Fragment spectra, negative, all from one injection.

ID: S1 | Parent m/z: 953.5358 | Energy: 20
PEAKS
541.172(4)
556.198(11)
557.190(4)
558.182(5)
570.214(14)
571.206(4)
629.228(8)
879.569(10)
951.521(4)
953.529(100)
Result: Unknown. RT = 5.1 min

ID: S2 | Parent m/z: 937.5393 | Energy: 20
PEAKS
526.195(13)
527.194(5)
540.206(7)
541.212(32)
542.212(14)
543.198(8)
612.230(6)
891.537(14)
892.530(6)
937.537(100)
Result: Unassigned. RT = 5.2 min

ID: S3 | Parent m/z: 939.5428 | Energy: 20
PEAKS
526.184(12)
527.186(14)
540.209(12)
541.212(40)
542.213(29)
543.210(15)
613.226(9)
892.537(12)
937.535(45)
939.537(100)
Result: No confident match or formula. RT = 5.2 min

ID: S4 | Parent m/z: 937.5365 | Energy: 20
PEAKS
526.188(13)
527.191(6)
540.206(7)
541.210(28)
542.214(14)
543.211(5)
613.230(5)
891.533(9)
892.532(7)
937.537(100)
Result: Not annotated. RT = 5.2 min

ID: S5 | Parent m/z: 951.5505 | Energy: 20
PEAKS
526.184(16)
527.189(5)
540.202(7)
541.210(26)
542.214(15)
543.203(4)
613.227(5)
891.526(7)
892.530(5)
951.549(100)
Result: No confident match or formula. RT = 5.3 min

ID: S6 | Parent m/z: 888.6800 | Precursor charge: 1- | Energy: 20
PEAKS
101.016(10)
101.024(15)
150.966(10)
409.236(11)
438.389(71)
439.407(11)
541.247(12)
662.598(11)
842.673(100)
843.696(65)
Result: Composition C49H94NO12-; not identified further. Likely class: Sphingolipids. Estimated probability 1.00. RT = 5.3 min.
Peak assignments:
- 842.673 = C48H92NO10- (loss of CH2O2)
- 662.598 = C46H78O2-•
- 438.389 = C31H50O-•
- 409.236 = C26H33O4-
- 101.024 = C4H5O3-

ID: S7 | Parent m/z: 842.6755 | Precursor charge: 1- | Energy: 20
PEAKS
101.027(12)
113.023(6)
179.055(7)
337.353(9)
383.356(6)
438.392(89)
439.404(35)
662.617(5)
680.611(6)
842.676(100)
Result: Lipid HexCer 42:1;O4 (C48H93NO10, [M-H]-); chains and positions are not fixed. Estimated probability 0.96. RT = 5.3 min.
Peak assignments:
- 842.676 = precursor
- 438.392 = C27H52NO3-
- 179.055 = C6H11O6-

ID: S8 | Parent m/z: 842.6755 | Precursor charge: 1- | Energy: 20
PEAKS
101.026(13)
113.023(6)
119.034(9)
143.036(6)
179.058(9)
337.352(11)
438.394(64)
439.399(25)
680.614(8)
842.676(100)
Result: Lipid HexCer 42:1;O4 (C48H93NO10, [M-H]-); chains and positions are not fixed. Estimated probability 0.95. RT = 5.3 min.
Peak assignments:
- 842.676 = precursor
- 680.614 = C46H80O3-•
- 438.394 = C27H52NO3-
- 179.058 = C9H9NO3-•

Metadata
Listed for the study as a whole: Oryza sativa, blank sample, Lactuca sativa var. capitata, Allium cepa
Instrument: Waters Xevo G2 Q-Tof
Sample metadata: growth med: soil (promix and vermiculite); organism: Arachis hypogaea; tissue: leaf, stem
Dataset: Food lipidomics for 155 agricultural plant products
